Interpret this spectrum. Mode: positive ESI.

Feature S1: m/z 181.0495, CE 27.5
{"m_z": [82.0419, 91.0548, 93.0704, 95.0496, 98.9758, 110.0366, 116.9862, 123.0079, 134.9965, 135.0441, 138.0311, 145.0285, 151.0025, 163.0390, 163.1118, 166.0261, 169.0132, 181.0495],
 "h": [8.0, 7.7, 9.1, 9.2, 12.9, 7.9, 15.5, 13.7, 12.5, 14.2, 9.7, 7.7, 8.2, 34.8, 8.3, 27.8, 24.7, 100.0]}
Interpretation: Composition C9H9O4+; not identified further. (p = 1.00).
Peak assignments: m/z 181.0495 C9H9O4+ (precursor); m/z 166.0261 C8H6O4+•; m/z 163.0390 C9H7O3+; m/z 145.0285 C9H5O2+; m/z 138.0311 C7H6O3+•; m/z 135.0441 C8H7O2+; m/z 110.0366 C6H6O2+•; m/z 95.0496 C6H7O+; m/z 93.0704 C7H9+; m/z 91.0548 C7H7+

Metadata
Source given for the study: Carya illinoinensis
Acquired on: Q Exactive
Data set: Reference metabolome of Carya illinoinensis, several tissues, redundant spectra removed
